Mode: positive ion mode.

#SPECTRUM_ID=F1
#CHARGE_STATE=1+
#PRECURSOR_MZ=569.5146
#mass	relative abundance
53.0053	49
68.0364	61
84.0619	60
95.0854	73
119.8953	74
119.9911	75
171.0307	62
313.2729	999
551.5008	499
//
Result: C35H69O5+; most likely C35H68O5 as [M+H]+. No structure assigned. Class: Glycerolipids. (p = 0.98).
Assigned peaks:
  m/z 551.5008 C35H67O4+ loss of H2O
  m/z 313.2729 C19H37O3+
  m/z 95.0854 C7H11+

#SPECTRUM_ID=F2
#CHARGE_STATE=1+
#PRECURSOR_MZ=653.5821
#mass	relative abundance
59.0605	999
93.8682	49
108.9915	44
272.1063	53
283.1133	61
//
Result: Ion formula C39H77N2O5+; adduct and structure open. Another ion of the same compound would help confirm this. (p = 0.93).
Assigned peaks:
  m/z 59.0605 C2H7N2+

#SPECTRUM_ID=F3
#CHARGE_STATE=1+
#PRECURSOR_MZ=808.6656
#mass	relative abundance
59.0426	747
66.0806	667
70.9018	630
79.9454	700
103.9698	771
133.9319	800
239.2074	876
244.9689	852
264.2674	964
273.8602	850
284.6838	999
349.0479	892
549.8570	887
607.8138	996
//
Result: hexosylceramide; HexCer 18:1;O2/24:2; C48H89NO8; [M+H]+.
Assigned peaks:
  m/z 264.2674 C18H34N+

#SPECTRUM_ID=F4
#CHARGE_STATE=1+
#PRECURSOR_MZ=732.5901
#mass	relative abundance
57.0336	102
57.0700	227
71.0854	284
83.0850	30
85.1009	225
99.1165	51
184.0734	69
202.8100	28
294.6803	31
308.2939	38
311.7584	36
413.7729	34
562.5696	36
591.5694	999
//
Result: Ion formula C41H83NO7P+; adduct and structure open. (p = 0.98).
Assigned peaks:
  m/z 591.5694 C39H75O3+
  m/z 184.0734 C5H15NO4P+
  m/z 99.1165 C7H15+
  m/z 85.1009 C6H13+
  m/z 71.0854 C5H11+
  m/z 57.0700 C4H9+
  m/z 57.0336 C3H5O+

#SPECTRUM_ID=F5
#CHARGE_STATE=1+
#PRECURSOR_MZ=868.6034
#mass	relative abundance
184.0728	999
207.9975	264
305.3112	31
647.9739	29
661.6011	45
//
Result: Ion formula C46H88NNaO10P+; adduct and structure open. Class: Glycerophospholipids. Another ion of the same compound would help confirm this. (p = 0.95).
Assigned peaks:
  m/z 207.9975 C3H8NNaO6P+

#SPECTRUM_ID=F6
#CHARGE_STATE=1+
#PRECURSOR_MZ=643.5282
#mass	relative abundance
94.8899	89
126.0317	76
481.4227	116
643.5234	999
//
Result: Tentative composition C39H72NaO5+.
Assigned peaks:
  m/z 643.5234 C39H72NaO5+ (precursor)
  m/z 126.0317 C6H6O3+•

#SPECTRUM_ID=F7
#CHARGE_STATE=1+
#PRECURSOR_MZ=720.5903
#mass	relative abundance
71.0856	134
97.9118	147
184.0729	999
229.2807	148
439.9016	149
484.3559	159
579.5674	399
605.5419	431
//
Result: Ion formula C40H83NO7P+; adduct and structure open. Class: Glycerophospholipids. (p = 0.99).
Assigned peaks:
  m/z 579.5674 C38H75O3+
  m/z 184.0729 C5H15NO4P+
  m/z 71.0856 C5H11+

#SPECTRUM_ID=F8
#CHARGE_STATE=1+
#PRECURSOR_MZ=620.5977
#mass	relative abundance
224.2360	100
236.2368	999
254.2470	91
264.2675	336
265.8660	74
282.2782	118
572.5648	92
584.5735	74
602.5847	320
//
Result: [M+H]+ of Cer 40:2;O2, C40H77NO3 (rule-based lipid annotation).
Assigned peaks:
  m/z 602.5847 C40H76NO2+ loss of H2O
  m/z 584.5735 C40H74NO+ loss of 2 H2O
  m/z 282.2782 C18H36NO+
  m/z 264.2675 C18H34N+
  m/z 254.2470 C16H32NO+
  m/z 236.2368 C16H30N+
  m/z 224.2360 C15H30N+

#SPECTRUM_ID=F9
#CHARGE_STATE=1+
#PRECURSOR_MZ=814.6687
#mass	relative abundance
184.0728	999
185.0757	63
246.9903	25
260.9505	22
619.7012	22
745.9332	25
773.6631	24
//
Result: Precursor ion composition C47H93NO7P+; no structure assigned.
Assigned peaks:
  m/z 184.0728 C5H15NO4P+

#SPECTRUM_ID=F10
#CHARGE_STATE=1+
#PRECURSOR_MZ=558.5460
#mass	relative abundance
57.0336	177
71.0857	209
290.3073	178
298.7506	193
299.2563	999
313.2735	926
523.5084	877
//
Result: C34H72NO4+; most likely C34H68O4 as [M+NH4]+. No structure assigned. Class: Glycerolipids. (p = 0.97).
Assigned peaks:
  m/z 523.5084 C34H67O3+ loss of H2O + NH3
  m/z 299.2563 C18H35O3+
  m/z 71.0857 C5H11+
  m/z 57.0336 C3H5O+

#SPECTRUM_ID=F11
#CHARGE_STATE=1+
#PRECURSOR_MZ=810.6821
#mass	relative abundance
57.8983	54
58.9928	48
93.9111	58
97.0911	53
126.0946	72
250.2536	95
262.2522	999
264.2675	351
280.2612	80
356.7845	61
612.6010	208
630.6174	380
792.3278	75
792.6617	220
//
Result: Level 3: HexCer 42:2;O2 | C48H91NO8 | [M+H]+.
Assigned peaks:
  m/z 630.6174 C42H80NO2+
  m/z 264.2675 C18H34N+
  m/z 262.2522 C18H32N+

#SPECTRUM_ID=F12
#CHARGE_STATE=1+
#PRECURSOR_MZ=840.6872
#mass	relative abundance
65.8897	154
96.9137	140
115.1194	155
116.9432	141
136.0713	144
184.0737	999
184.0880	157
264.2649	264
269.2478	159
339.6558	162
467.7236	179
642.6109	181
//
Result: Formula only (level 4): ion C49H95NO7P+; adduct uncertain.
Assigned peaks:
  m/z 269.2478 C17H33O2+
  m/z 184.0737 C5H15NO4P+

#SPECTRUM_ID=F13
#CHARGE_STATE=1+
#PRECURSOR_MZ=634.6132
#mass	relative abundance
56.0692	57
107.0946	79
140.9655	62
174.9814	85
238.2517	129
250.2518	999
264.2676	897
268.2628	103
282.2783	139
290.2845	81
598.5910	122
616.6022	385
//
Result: Lipid: Cer 41:2;O2 (C41H79NO3, [M+H]+). Only the total of carbons and double bonds is known.
Assigned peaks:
  m/z 616.6022 C41H78NO2+ loss of H2O
  m/z 598.5910 C41H76NO+ loss of 2 H2O
  m/z 290.2845 C20H36N+
  m/z 282.2783 C18H36NO+
  m/z 268.2628 C17H34NO+
  m/z 264.2676 C18H34N+
  m/z 250.2518 C17H32N+
  m/z 238.2517 C16H32N+

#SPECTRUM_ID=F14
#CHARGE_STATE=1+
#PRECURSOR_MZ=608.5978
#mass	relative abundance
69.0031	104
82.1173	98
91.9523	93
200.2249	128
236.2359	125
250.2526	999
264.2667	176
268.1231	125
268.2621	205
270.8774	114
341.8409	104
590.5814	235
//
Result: C39H78NO3+; most likely C39H77NO3 as [M+H]+. No structure assigned. Class: Sphingolipids. (p = 0.94).
Assigned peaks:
  m/z 268.2621 C17H34NO+
  m/z 264.2667 C18H34N+
  m/z 250.2526 C17H32N+
  m/z 236.2359 C16H30N+

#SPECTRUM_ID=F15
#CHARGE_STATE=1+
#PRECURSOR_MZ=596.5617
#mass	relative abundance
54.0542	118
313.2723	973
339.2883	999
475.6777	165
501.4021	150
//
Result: Tentative composition C37H74NO4+.
Assigned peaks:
  m/z 339.2883 C21H39O3+
  m/z 313.2723 C19H37O3+

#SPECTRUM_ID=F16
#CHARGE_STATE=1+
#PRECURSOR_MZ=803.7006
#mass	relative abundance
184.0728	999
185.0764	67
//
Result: C46H96N2O6P+; most likely C46H95N2O6P as [M+H]+. No structure assigned. Class: Sphingolipids. (p = 0.98).
Assigned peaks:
  m/z 184.0728 C5H15NO4P+

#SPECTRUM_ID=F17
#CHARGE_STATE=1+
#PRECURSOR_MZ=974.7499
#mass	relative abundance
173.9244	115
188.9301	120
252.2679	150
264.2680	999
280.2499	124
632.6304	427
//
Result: C54H104NO13+; most likely C54H103NO13 as [M+H]+. No structure assigned. Class: Sphingolipids. (p = 0.96).
Assigned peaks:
  m/z 632.6304 C42H82NO2+
  m/z 264.2680 C18H34N+
  m/z 252.2679 C17H34N+

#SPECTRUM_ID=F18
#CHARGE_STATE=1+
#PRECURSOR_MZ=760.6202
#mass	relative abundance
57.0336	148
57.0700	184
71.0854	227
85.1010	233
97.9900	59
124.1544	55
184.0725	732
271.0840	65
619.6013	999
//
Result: Ion formula C43H87NO7P+; adduct and structure open. Class: Glycerophospholipids. (p = 0.98).
Assigned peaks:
  m/z 619.6013 C41H79O3+
  m/z 184.0725 C5H15NO4P+
  m/z 85.1010 C6H13+
  m/z 71.0854 C5H11+
  m/z 57.0700 C4H9+
  m/z 57.0336 C3H5O+

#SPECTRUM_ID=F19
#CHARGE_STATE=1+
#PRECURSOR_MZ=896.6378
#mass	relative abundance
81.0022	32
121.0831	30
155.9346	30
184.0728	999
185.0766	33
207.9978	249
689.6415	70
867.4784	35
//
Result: Ion formula C48H92NNaO10P+; adduct and structure open. Class: Glycerophospholipids. (p = 0.99).
Assigned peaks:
  m/z 207.9978 C3H8NNaO6P+

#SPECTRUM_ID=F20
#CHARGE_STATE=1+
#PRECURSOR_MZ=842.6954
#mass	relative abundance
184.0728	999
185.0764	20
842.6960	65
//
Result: The ion is best explained as C49H97NO7P+.
Assigned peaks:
  m/z 842.6960 C49H97NO7P+ (precursor)
  m/z 184.0728 C5H15NO4P+

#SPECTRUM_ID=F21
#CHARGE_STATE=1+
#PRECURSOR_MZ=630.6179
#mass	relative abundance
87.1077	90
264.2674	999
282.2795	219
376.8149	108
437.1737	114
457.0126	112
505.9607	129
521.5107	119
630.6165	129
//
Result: Tentative composition C42H80NO2+. Class: Sphingolipids. (p = 0.80).
Assigned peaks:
  m/z 630.6165 C42H80NO2+ (precursor)
  m/z 282.2795 C18H36NO+
  m/z 264.2674 C18H34N+

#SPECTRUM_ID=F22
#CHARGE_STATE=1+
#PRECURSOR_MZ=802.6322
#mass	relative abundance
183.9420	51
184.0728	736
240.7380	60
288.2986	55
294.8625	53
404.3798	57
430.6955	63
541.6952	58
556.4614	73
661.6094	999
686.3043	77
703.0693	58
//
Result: Ion formula C45H89NO8P+; adduct and structure open. Class: Glycerophospholipids. (p = 0.97).
Assigned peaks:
  m/z 661.6094 C43H81O4+
  m/z 184.0728 C5H15NO4P+

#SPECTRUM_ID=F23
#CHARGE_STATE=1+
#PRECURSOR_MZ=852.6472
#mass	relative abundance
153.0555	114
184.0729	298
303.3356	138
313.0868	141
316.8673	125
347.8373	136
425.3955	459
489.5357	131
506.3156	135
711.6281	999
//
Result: Ion formula C49H91NO8P+; adduct and structure open. Class: Glycerophospholipids. (p = 1.00).
Assigned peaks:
  m/z 711.6281 C47H83O4+
  m/z 506.3156 C29H47O5P+•
  m/z 489.5357 C35H69+
  m/z 184.0729 C5H15NO4P+

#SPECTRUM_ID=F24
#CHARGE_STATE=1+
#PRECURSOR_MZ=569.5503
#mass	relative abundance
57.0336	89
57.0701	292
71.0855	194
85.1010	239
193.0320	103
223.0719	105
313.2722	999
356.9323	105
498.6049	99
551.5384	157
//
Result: Ion formula C36H73O4+; adduct and structure open. Class: Glycerolipids. (p = 1.00).
Assigned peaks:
  m/z 551.5384 C36H71O3+ loss of H2O
  m/z 313.2722 C19H37O3+
  m/z 85.1010 C6H13+
  m/z 71.0855 C5H11+
  m/z 57.0701 C4H9+
  m/z 57.0336 C3H5O+

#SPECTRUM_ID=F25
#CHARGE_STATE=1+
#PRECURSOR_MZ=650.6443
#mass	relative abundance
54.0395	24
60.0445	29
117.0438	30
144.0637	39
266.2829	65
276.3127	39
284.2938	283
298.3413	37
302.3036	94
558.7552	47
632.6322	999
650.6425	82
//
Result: Ion formula C42H84NO3+; adduct and structure open. Class: Sphingolipids. (p = 1.00).
Assigned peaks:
  m/z 650.6425 C42H84NO3+ (precursor)
  m/z 632.6322 C42H82NO2+ loss of H2O
  m/z 302.3036 C18H40NO2+
  m/z 284.2938 C18H38NO+
  m/z 266.2829 C18H36N+

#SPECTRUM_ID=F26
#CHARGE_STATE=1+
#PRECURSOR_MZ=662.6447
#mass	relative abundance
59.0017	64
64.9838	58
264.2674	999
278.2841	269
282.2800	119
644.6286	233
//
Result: [M+H]+ of Cer 18:1;O2/25:1, C43H83NO3 (rule-based lipid annotation).
Assigned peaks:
  m/z 278.2841 C19H36N+
  m/z 264.2674 C18H34N+

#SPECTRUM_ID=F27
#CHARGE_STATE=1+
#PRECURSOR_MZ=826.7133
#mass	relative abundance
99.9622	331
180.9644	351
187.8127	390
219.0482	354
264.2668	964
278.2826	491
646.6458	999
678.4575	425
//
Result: Fragments are those of a hexosylceramide. Mass fits HexCer 43:1;O2, C49H95NO8, as [M+H]+.
Assigned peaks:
  m/z 646.6458 C43H84NO2+
  m/z 278.2826 C19H36N+
  m/z 264.2668 C18H34N+

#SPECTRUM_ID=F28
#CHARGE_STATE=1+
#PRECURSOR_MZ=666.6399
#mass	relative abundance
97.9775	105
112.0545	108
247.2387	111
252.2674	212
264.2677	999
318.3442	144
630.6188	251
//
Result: C42H84NO4+; most likely C42H83NO4 as [M+H]+. No structure assigned. Class: Sphingolipids. (p = 0.93).
Assigned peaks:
  m/z 630.6188 C42H80NO2+ loss of 2 H2O
  m/z 264.2677 C18H34N+
  m/z 252.2674 C17H34N+

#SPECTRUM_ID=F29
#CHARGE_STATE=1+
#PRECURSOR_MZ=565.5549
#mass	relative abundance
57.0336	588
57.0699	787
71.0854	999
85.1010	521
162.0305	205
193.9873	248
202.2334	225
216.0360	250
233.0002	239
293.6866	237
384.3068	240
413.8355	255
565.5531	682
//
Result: Ion formula C37H73O3+; adduct and structure open. Another ion of the same compound would help confirm this. (p = 0.97).
Assigned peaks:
  m/z 565.5531 C37H73O3+ (precursor)
  m/z 85.1010 C6H13+
  m/z 71.0854 C5H11+
  m/z 57.0699 C4H9+
  m/z 57.0336 C3H5O+

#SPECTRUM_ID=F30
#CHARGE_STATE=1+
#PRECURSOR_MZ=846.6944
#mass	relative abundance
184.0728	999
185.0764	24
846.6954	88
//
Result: [M+H]+ of PC 40:0, C48H96NO8P. (p = 1.00).
Assigned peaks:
  m/z 846.6954 C48H97NO8P+ (precursor)
  m/z 184.0728 C5H15NO4P+

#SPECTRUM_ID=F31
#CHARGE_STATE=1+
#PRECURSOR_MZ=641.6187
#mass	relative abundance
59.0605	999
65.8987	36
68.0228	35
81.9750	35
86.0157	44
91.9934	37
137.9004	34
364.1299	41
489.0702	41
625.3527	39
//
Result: Ion formula C39H81N2O4+; adduct and structure open. Another ion of the same compound would help confirm this. (p = 0.93).
Assigned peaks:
  m/z 59.0605 C2H7N2+

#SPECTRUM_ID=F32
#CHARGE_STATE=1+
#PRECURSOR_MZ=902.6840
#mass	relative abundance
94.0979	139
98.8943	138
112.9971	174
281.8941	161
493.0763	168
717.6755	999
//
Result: Fragments are those of a phosphatidylserine. Mass fits PS 44:1, C50H96NO10P, as [M+H]+. Sum composition; the individual chains are not resolved.
Assigned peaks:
  m/z 717.6755 C47H89O4+

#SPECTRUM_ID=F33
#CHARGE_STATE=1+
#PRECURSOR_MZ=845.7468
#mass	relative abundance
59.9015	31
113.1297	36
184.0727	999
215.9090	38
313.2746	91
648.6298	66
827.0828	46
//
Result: sphingomyelin; SM 44:0;O2; C49H101N2O6P; [M+H]+.
Assigned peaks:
  m/z 648.6298 C42H82NO3+
  m/z 184.0727 C5H15NO4P+

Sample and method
Organism: Homo sapiens
MS platform: Thermo Q Exactive Orbitrap
Preparation in this study: Monophasic extraction of cell plates with butanol-methanol 1:1; reversed-phase Acquity CSH C18 (100 x 2.1 mm, 1.7 um) on Q Exactive Orbitrap, positive mode.
Extract: butanol-methanol 1:1
Material: prostate cancer cells
Strain: CWR22res
Genotype: THEM6 overexpression
Sample: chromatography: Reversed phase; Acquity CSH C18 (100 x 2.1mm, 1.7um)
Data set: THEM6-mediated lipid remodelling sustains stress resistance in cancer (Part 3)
